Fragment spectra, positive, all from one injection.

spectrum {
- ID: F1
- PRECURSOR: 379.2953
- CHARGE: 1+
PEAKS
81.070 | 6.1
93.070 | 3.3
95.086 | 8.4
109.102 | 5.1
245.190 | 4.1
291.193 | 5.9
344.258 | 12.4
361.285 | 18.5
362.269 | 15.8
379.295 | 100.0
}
The ion is C22H39N2O3+. Eluted at 6.6 min.
Peaks:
81.070 C6H9+
93.070 C7H9+
95.086 C7H11+
109.102 C8H13+
245.190 C17H25O+
344.258 C22H34NO2+ loss of H2O + NH3
361.285 C22H37N2O2+ loss of H2O
362.269 C22H36NO3+ loss of NH3
379.295 C22H39N2O3+ (precursor)

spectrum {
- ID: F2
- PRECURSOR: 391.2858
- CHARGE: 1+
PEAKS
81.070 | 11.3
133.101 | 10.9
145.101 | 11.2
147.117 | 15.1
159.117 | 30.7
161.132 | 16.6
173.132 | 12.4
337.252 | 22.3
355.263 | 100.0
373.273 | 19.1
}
C24H39O4+; most likely C24H38O4 as [M+H]+. No structure assigned. Class: Steroids and steroid derivatives. Eluted at 6.6 min.
Possible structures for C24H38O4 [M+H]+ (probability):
9% CC(CCC(=O)O)C1CCC2C3CC(=O)C4CC(O)CCC4(C)C3CCC12C
5% 3beta,7beta-Dihydroxychol-5-en-24-oic Acid, CC(CCC(=O)O)C1CCC2C3C(O)C=C4CC(O)CCC4(C)C3CCC12C
86% other
Peaks:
81.070 C6H9+
133.101 C10H13+
145.101 C11H13+
147.117 C11H15+
159.117 C12H15+
161.132 C12H17+
173.132 C13H17+
337.252 C24H33O+ loss of 3 H2O
355.263 C24H35O2+ loss of 2 H2O
373.273 C24H37O3+ loss of H2O

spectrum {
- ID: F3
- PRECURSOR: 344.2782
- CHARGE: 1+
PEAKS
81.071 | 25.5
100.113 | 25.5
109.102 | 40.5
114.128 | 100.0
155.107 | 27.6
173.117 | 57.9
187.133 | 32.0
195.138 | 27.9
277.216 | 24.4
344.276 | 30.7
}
The ion is C19H38NO4+. Eluted at 6.6 min.
Peaks:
81.071 C6H9+
109.102 C8H13+
155.107 C9H15O2+
173.117 C9H17O3+
187.133 C10H19O3+
277.216 C18H29O2+ loss of CH9NO2

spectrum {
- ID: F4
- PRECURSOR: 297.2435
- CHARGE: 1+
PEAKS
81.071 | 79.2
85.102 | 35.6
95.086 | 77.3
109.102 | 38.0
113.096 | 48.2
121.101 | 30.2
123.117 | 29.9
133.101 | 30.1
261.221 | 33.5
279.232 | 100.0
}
The ion is C18H33O3+. Eluted at 6.7 min.
Peaks:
81.071 C6H9+
85.102 C6H13+
95.086 C7H11+
109.102 C8H13+
113.096 C7H13O+
121.101 C9H13+
123.117 C9H15+
133.101 C10H13+
261.221 C18H29O+ loss of 2 H2O
279.232 C18H31O2+ loss of H2O

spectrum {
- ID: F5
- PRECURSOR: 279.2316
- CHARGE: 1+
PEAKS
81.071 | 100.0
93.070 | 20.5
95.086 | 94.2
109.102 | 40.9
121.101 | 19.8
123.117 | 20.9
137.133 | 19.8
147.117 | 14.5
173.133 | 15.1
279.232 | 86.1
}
The ion is C18H31O2+. Class: Fatty Acyls. Eluted at 6.7 min.
Peaks:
81.071 C6H9+
93.070 C7H9+
95.086 C7H11+
109.102 C8H13+
121.101 C9H13+
123.117 C9H15+
137.133 C10H17+
147.117 C11H15+
279.232 C18H31O2+ (precursor)

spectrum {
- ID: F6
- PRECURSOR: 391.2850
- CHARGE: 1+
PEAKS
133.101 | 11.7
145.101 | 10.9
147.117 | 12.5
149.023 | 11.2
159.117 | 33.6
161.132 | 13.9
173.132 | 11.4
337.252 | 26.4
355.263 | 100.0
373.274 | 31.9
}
C24H39O4+; most likely C24H38O4 as [M+H]+. No structure assigned. Class: Steroids and steroid derivatives. Eluted at 6.7 min.
Possible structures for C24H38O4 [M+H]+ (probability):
9% CC(CCC(=O)O)C1CCC2C3CC(=O)C4CC(O)CCC4(C)C3CCC12C
5% 3beta,7beta-Dihydroxychol-5-en-24-oic Acid, CC(CCC(=O)O)C1CCC2C3C(O)C=C4CC(O)CCC4(C)C3CCC12C
86% other
Peaks:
133.101 C10H13+
145.101 C11H13+
147.117 C11H15+
149.023 C8H5O3+
159.117 C12H15+
161.132 C12H17+
173.132 C13H17+
337.252 C24H33O+ loss of 3 H2O
355.263 C24H35O2+ loss of 2 H2O
373.274 C24H37O3+ loss of H2O

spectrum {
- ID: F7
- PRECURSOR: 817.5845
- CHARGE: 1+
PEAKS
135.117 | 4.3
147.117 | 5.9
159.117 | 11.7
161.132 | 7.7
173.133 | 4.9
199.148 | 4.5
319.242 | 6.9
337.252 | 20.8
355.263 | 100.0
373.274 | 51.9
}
The ion is C48H81O10+. Class: Steroids and steroid derivatives. Eluted at 6.7 min.
Possible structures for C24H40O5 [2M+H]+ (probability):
30% Muricholic acid, CC(CCC(=O)O)C1CCC2C3C(O)C(O)C4CC(O)CCC4(C)C3CCC12C
70% other
Peaks:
135.117 C10H15+
147.117 C11H15+
159.117 C12H15+
161.132 C12H17+
173.133 C13H17+
199.148 C15H19+
319.242 C24H31+
337.252 C24H33O+
355.263 C24H35O2+
373.274 C24H37O3+

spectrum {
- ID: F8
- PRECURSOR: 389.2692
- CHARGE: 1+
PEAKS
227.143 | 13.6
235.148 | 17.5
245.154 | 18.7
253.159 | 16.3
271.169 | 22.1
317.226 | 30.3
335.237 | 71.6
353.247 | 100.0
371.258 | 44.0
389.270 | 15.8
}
The ion is C24H37O4+. Class: Steroids and steroid derivatives. Eluted at 6.8 min.
Peaks:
227.143 C16H19O+
245.154 C16H21O2+
271.169 C18H23O2+
317.226 C24H29+ loss of H8O4
335.237 C24H31O+ loss of 3 H2O
353.247 C24H33O2+ loss of 2 H2O
371.258 C24H35O3+ loss of H2O
389.270 C24H37O4+ (precursor)

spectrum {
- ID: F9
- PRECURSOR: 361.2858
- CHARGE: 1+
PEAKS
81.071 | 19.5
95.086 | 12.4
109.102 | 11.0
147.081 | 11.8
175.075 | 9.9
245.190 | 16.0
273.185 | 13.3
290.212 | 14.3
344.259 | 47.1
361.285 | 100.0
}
The ion is C22H37N2O2+. Eluted at 6.8 min.
Peaks:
81.071 C6H9+
95.086 C7H11+
109.102 C8H13+
147.081 C10H11O+
175.075 C11H11O2+
245.190 C17H25O+
273.185 C18H25O2+ loss of C4H12N2
290.212 C18H28NO2+ loss of C4H9N
344.259 C22H34NO2+ loss of NH3
361.285 C22H37N2O2+ (precursor)

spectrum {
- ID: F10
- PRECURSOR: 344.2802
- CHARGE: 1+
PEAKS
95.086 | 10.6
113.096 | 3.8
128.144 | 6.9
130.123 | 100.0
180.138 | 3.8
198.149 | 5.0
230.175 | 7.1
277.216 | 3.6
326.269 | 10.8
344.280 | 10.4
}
The ion is C19H38NO4+. Eluted at 6.8 min.
Peaks:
95.086 C7H11+
128.144 C8H18N+
130.123 C7H16NO+
198.149 C11H20NO2+
230.175 C12H24NO3+
326.269 C19H36NO3+ loss of H2O
344.280 C19H38NO4+ (precursor)

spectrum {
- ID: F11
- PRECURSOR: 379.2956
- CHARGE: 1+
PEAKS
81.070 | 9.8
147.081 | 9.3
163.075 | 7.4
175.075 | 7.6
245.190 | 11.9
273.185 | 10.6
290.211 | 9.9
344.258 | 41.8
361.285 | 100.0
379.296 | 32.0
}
C22H39N2O3+; most likely C22H38N2O3 as [M+H]+. No structure assigned. Eluted at 6.9 min.
Peaks:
81.070 C6H9+
147.081 C10H11O+
163.075 C10H11O2+
175.075 C11H11O2+
245.190 C17H25O+
290.211 C18H28NO2+ loss of C4H11NO
344.258 C22H34NO2+ loss of H2O + NH3
361.285 C22H37N2O2+ loss of H2O
379.296 C22H39N2O3+ (precursor)

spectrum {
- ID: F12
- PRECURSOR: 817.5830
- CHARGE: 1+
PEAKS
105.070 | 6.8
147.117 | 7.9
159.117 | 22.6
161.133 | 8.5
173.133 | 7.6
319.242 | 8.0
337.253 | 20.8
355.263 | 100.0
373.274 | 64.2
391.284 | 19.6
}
The ion is C48H81O10+. Class: Steroids and steroid derivatives. Eluted at 6.9 min.
Possible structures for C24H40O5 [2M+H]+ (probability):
30% Muricholic acid, CC(CCC(=O)O)C1CCC2C3C(O)C(O)C4CC(O)CCC4(C)C3CCC12C
70% other
Peaks:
105.070 C8H9+
147.117 C11H15+
159.117 C12H15+
161.133 C12H17+
173.133 C13H17+
319.242 C24H31+
337.253 C24H33O+
355.263 C24H35O2+
373.274 C24H37O3+
391.284 C24H39O4+

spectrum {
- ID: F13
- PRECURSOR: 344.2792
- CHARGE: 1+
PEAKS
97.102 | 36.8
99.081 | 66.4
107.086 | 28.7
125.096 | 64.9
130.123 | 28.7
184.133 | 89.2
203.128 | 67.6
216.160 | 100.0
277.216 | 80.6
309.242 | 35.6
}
The ion is C19H38NO4+. Class: Fatty Acyls. Eluted at 6.9 min.
Peaks:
97.102 C7H13+
99.081 C6H11O+
107.086 C8H11+
125.096 C8H13O+
184.133 C10H18NO2+
203.128 C10H19O4+
216.160 C11H22NO3+
277.216 C18H29O2+ loss of CH9NO2
309.242 C19H33O3+ loss of H2O + NH3

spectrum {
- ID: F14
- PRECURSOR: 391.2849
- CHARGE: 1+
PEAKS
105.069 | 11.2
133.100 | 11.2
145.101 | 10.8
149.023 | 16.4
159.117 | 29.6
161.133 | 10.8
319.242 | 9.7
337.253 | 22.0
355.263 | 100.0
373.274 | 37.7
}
The ion is C24H39O4+. Class: Steroids and steroid derivatives. Eluted at 7.0 min.
Peaks:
145.101 C11H13+
149.023 C8H5O3+
159.117 C12H15+
161.133 C12H17+
319.242 C24H31+ loss of H8O4
337.253 C24H33O+ loss of 3 H2O
355.263 C24H35O2+ loss of 2 H2O
373.274 C24H37O3+ loss of H2O

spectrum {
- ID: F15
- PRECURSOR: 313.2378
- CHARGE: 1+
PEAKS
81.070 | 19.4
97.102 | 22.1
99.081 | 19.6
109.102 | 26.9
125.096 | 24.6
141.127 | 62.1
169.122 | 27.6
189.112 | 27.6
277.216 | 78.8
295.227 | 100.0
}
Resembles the [M+H-H2O]+ spectrum of FA 18:2;O3 (m/z 311.2217); the precursor differs by +H2. 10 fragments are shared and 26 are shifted. Ion formula C18H33O4+. The formula is firmer than the structure. Eluted at 7.0 min.
Peaks:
81.070 C6H9+
97.102 C7H13+
99.081 C6H11O+
109.102 C8H13+
125.096 C8H13O+
277.216 C18H29O2+ loss of 2 H2O
295.227 C18H31O3+ loss of H2O

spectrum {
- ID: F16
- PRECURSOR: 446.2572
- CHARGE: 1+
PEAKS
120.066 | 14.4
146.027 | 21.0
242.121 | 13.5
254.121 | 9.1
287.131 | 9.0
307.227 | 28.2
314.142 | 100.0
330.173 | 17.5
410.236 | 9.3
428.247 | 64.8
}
C22H40NO6S+; most likely C22H39NO6S as [M+H]+. No structure assigned. Eluted at 7.0 min.
Peaks:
120.066 C4H10NO3+
146.027 C5H8NO2S+
242.121 C12H20NO2S+
254.121 C13H20NO2S+
287.131 C14H23O4S+
307.227 C19H31O3+
314.142 C15H24NO4S+
330.173 C16H28NO4S+
410.236 C22H36NO4S+ loss of 2 H2O
428.247 C22H38NO5S+ loss of H2O

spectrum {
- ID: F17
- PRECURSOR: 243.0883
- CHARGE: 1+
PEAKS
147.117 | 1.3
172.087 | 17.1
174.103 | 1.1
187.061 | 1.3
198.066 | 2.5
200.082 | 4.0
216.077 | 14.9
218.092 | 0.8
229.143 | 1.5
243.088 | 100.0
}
Putatively lumichrome (C12H10N4O2, [M+H]+): c1c(C)c(C)cc2nc3c(=O)[nH]c(=O)[nH]c3nc12. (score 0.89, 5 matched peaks). Eluted at 7.0 min.
Peaks:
172.087 C10H10N3+ loss of C2HNO2
198.066 C11H8N3O+ loss of CH3NO
200.082 C11H10N3O+ loss of HNCO
216.077 C11H10N3O2+ loss of HCN
243.088 C12H11N4O2+ (precursor)

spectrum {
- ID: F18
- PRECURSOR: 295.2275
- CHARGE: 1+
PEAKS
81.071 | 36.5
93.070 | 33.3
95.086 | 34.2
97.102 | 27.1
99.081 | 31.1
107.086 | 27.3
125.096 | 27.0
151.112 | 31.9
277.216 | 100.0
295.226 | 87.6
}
The ion is C18H31O3+. Eluted at 7.1 min.
Peaks:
81.071 C6H9+
93.070 C7H9+
95.086 C7H11+
97.102 C7H13+
99.081 C6H11O+
107.086 C8H11+
125.096 C8H13O+
151.112 C10H15O+
277.216 C18H29O2+ loss of H2O
295.226 C18H31O3+ (precursor)

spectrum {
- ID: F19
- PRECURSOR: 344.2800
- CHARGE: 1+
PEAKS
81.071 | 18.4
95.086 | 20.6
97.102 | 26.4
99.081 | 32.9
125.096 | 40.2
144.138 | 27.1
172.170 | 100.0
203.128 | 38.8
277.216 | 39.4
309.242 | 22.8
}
The ion is C19H38NO4+. Eluted at 7.1 min.
Peaks:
81.071 C6H9+
95.086 C7H11+
97.102 C7H13+
99.081 C6H11O+
125.096 C8H13O+
172.170 C10H22NO+
203.128 C10H19O4+
277.216 C18H29O2+ loss of CH9NO2
309.242 C19H33O3+ loss of H2O + NH3

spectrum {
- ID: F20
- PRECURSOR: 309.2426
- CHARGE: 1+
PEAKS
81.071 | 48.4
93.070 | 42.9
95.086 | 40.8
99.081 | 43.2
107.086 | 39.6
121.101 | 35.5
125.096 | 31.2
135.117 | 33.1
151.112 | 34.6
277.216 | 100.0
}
The ion is C19H33O3+. Eluted at 7.1 min.
Peaks:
81.071 C6H9+
93.070 C7H9+
95.086 C7H11+
99.081 C6H11O+
107.086 C8H11+
121.101 C9H13+
125.096 C8H13O+
135.117 C10H15+
151.112 C10H15O+
277.216 C18H29O2+ loss of CH4O

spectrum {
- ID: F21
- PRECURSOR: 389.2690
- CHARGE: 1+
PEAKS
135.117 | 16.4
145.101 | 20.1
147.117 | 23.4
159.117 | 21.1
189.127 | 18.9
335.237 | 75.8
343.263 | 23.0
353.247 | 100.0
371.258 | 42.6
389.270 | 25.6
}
The ion is C24H37O4+. Eluted at 7.1 min.
Possible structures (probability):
30% CC(CCC(=O)O)C1CCC2C3C(=O)C(O)C4CC(O)CCC4(C)C3CCC12C as [M+H-H2O]+
7% 9(11),(5beta)-Cholenic acid-3alpha-ol-12-one, CC(CCC(=O)O)C1CCC2C3CCC4CC(O)CCC4(C)C3=CC(=O)C12C as [M+H]+
5% 3beta-Hydroxy-11-oxo-5beta-chol-8-en-24-oic Acid, CC(CCC(=O)O)C1CCC2C3=C(C(=O)CC21C)C1(C)CCC(O)CC1CC3 as [M+H]+
4% 3,6-Diketocholanic acid, CC(CCC(=O)O)C1CCC2C3CC(=O)C4CC(=O)CCC4(C)C3CCC12C as [M+H]+
54% other
Peaks:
135.117 C10H15+
145.101 C11H13+
147.117 C11H15+
159.117 C12H15+
189.127 C13H17O+
335.237 C24H31O+ loss of 3 H2O
343.263 C23H35O2+ loss of CH2O2
353.247 C24H33O2+ loss of 2 H2O
371.258 C24H35O3+ loss of H2O
389.270 C24H37O4+ (precursor)

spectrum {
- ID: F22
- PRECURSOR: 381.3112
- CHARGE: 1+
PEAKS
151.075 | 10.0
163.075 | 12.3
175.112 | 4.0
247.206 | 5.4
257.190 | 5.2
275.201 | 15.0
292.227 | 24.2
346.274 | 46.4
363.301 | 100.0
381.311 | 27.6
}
The ion is C22H41N2O3+. Eluted at 7.1 min.
Peaks:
151.075 C9H11O2+
163.075 C10H11O2+
247.206 C17H27O+
292.227 C18H30NO2+ loss of C4H11NO
346.274 C22H36NO2+ loss of H2O + NH3
363.301 C22H39N2O2+ loss of H2O
381.311 C22H41N2O3+ (precursor)

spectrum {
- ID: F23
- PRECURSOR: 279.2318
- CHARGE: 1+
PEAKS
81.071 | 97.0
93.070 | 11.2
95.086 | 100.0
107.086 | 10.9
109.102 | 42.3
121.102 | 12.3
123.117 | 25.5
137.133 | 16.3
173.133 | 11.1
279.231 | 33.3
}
Lipid FA 18:3 (C18H30O2, [M+H]+), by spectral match. Eluted at 7.1 min.
Peaks:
81.071 C6H9+
93.070 C7H9+
95.086 C7H11+
107.086 C8H11+
109.102 C8H13+
121.102 C9H13+
123.117 C9H15+
137.133 C10H17+
279.231 C18H31O2+ (precursor)

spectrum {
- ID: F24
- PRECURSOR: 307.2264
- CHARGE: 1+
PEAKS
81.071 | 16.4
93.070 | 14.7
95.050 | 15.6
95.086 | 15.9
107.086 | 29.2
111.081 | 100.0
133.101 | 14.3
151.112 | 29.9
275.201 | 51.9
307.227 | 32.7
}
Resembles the [M+H-2H2O]+ spectrum of FA 18:2;O3 (m/z 293.2111); the precursor differs by +CH2. 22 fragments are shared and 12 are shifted. That gives C19H31O3+. The scaffold is a hypothesis. Eluted at 7.2 min.
Peaks:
81.071 C6H9+
93.070 C7H9+
95.050 C6H7O+
95.086 C7H11+
107.086 C8H11+
111.081 C7H11O+
133.101 C10H13+
151.112 C10H15O+
275.201 C18H27O2+ loss of CH4O
307.227 C19H31O3+ (precursor)

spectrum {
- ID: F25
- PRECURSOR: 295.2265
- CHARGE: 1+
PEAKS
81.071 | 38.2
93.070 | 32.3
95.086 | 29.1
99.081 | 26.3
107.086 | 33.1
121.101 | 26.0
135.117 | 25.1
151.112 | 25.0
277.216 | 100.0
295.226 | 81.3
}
The ion is C18H31O3+. Eluted at 7.2 min.
Peaks:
81.071 C6H9+
93.070 C7H9+
95.086 C7H11+
99.081 C6H11O+
107.086 C8H11+
121.101 C9H13+
135.117 C10H15+
151.112 C10H15O+
277.216 C18H29O2+ loss of H2O
295.226 C18H31O3+ (precursor)

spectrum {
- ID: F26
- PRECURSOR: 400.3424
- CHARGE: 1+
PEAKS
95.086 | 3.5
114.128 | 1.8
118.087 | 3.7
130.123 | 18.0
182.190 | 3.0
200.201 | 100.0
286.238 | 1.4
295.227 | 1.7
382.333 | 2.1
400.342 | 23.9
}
The ion is C23H46NO4+. Eluted at 7.2 min.
Peaks:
130.123 C7H16NO+
200.201 C12H26NO+
400.342 C23H46NO4+ (precursor)

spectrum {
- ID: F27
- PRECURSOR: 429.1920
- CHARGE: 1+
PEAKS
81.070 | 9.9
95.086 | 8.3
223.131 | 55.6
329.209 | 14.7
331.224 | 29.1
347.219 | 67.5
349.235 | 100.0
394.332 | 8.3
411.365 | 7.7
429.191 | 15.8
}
C19H34NaO7S+; most likely C19H34O7S as [M+Na]+. No structure assigned. Eluted at 7.2 min.
Peaks:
81.070 C6H9+
95.086 C7H11+
223.131 C11H20NaO3+
331.224 C19H32NaO3+ loss of H2O4S
347.219 C19H32NaO4+ loss of H2O3S
349.235 C19H34NaO4+ loss of SO3
429.191 C19H34NaO7S+ (precursor)

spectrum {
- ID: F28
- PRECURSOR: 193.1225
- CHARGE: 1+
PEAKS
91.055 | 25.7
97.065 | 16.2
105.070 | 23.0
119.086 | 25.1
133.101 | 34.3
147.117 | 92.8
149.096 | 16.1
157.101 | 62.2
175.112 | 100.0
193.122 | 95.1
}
The ion is C12H17O2+. Eluted at 7.3 min.
Peaks:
91.055 C7H7+
97.065 C6H9O+ loss of C6H8O
105.070 C8H9+ loss of C4H8O2
119.086 C9H11+ loss of C3H6O2
133.101 C10H13+ loss of C2H4O2
147.117 C11H15+ loss of CH2O2
149.096 C10H13O+ loss of C2H4O
157.101 C12H13+ loss of 2 H2O
175.112 C12H15O+ loss of H2O
193.122 C12H17O2+ (precursor)

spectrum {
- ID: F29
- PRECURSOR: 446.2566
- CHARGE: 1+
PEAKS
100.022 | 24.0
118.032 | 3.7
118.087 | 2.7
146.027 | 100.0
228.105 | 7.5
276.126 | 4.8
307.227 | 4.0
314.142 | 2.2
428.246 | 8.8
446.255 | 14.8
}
Formula C22H39NO6S ([M+H]+), rings plus double bonds: 4. No structure assigned. Eluted at 7.3 min.
Peaks:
100.022 C4H6NS+
146.027 C5H8NO2S+
228.105 C11H18NO2S+
276.126 C12H22NO4S+
307.227 C19H31O3+
428.246 C22H38NO5S+ loss of H2O
446.255 C22H40NO6S+ (precursor)

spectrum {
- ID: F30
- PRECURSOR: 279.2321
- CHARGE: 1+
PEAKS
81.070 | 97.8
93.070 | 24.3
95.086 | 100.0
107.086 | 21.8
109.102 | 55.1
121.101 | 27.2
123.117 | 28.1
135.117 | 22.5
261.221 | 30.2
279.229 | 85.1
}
C18H30O2, seen as [M+H]+: FA 18:3. Eluted at 7.4 min.
Peaks:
81.070 C6H9+
93.070 C7H9+
95.086 C7H11+
107.086 C8H11+
109.102 C8H13+
121.101 C9H13+
123.117 C9H15+
135.117 C10H15+
261.221 C18H29O+ loss of H2O
279.229 C18H31O2+ (precursor)

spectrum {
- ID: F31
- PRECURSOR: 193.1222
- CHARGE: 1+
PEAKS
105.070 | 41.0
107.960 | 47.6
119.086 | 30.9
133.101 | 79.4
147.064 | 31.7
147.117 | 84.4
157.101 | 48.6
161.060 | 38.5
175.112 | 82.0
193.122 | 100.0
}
The ion is C12H17O2+. Eluted at 7.4 min.
Peaks:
105.070 C8H9+ loss of C4H8O2
119.086 C9H11+ loss of C3H6O2
133.101 C10H13+ loss of C2H4O2
147.117 C11H15+ loss of CH2O2
157.101 C12H13+ loss of 2 H2O
175.112 C12H15O+ loss of H2O
193.122 C12H17O2+ (precursor)

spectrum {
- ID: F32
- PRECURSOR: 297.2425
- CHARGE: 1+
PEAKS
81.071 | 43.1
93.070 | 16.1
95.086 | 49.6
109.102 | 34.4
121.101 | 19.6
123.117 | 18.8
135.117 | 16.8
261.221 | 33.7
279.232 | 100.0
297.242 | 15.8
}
The ion is C18H33O3+. Eluted at 7.5 min.
Peaks:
81.071 C6H9+
93.070 C7H9+
95.086 C7H11+
109.102 C8H13+
121.101 C9H13+
123.117 C9H15+
135.117 C10H15+
261.221 C18H29O+ loss of 2 H2O
279.232 C18H31O2+ loss of H2O
297.242 C18H33O3+ (precursor)

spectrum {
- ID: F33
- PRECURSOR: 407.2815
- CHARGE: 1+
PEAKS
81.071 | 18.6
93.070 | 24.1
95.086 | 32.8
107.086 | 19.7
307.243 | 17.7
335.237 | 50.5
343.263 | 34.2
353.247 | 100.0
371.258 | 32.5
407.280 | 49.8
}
C24H39O5+; most likely C24H38O5 as [M+H]+. No structure assigned. Eluted at 7.5 min.
Possible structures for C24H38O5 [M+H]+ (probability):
14% CC(CCC(=O)O)C1CCC2C3C(=O)C(O)C4CC(O)CCC4(C)C3CCC12C
6% 3alpha,12beta-Dihydroxy-11-oxo-5beta-cholan-24-oic Acid, CC(CCC(=O)O)C1CCC2C3CCC4CC(O)CCC4(C)C3C(=O)C(O)C12C
4% 7-Ketodeoxycholic acid, CC(CCC(=O)O)C1CCC2C3C(=O)CC4CC(O)CCC4(C)C3CC(O)C12C
4% CC(CCC(=O)O)C1CCC2C3CCC4CC(O)CCC4(C)C3CC(=O)OC12C
72% other
Peaks:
81.071 C6H9+
93.070 C7H9+
95.086 C7H11+
107.086 C8H11+
307.243 C23H31+
335.237 C24H31O+ loss of H8O4
343.263 C23H35O2+ loss of CH2O2 + H2O
353.247 C24H33O2+ loss of 3 H2O
371.258 C24H35O3+ loss of 2 H2O
407.280 C24H39O5+ (precursor)

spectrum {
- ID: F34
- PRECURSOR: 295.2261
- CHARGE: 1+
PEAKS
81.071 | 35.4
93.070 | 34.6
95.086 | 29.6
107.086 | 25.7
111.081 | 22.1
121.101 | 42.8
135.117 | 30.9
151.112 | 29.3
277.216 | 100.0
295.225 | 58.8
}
The ion is C18H31O3+. Eluted at 7.5 min.
Peaks:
81.071 C6H9+
93.070 C7H9+
95.086 C7H11+
107.086 C8H11+
111.081 C7H11O+
121.101 C9H13+
135.117 C10H15+
151.112 C10H15O+
277.216 C18H29O2+ loss of H2O
295.225 C18H31O3+ (precursor)

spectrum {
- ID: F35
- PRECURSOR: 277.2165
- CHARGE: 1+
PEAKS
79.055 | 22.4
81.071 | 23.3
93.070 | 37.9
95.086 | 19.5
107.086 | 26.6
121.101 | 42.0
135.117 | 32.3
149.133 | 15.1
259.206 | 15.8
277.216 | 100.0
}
The ion is C18H29O2+. Co-elutes with F34, which gives this ion as a fragment: possibly formed in the source. Eluted at 7.5 min.
Peaks:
79.055 C6H7+
81.071 C6H9+
93.070 C7H9+
95.086 C7H11+
107.086 C8H11+
121.101 C9H13+
135.117 C10H15+
149.133 C11H17+
259.206 C18H27O+ loss of H2O
277.216 C18H29O2+ (precursor)

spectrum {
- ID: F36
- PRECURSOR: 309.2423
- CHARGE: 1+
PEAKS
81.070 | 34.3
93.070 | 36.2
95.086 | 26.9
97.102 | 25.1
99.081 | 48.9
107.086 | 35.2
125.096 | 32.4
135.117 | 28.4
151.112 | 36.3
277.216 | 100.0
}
The ion is C19H33O3+. Eluted at 7.5 min.
Peaks:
81.070 C6H9+
93.070 C7H9+
95.086 C7H11+
97.102 C7H13+
99.081 C6H11O+
107.086 C8H11+
125.096 C8H13O+
135.117 C10H15+
151.112 C10H15O+
277.216 C18H29O2+ loss of CH4O

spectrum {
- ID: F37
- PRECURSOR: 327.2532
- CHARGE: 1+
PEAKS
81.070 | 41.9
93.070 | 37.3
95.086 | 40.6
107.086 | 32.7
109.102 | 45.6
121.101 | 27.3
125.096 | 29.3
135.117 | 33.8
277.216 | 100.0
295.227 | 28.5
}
C19H35O4+; most likely C19H34O4 as [M+H]+. No structure assigned. Eluted at 7.5 min.
Peaks:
81.070 C6H9+
93.070 C7H9+
95.086 C7H11+
107.086 C8H11+
109.102 C8H13+
121.101 C9H13+
125.096 C8H13O+
135.117 C10H15+
277.216 C18H29O2+ loss of CH6O2
295.227 C18H31O3+ loss of CH4O

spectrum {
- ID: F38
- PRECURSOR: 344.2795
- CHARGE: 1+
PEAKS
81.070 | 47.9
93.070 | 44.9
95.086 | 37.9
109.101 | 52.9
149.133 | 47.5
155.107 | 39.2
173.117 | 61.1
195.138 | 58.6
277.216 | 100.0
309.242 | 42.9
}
The ion is C19H38NO4+. Eluted at 7.6 min.
Peaks:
81.070 C6H9+
93.070 C7H9+
95.086 C7H11+
109.101 C8H13+
149.133 C11H17+
155.107 C9H15O2+
173.117 C9H17O3+
277.216 C18H29O2+ loss of CH9NO2
309.242 C19H33O3+ loss of H2O + NH3

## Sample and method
Source: Mus musculus
Instrument: Q Exactive
Study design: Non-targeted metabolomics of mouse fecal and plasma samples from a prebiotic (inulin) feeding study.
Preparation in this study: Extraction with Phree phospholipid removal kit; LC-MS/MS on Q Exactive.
Run details: material: feces; extract: Phree phospholipid removal kit; treatment: inulin prebiotic
Data set: Plasma and Fecal Samples
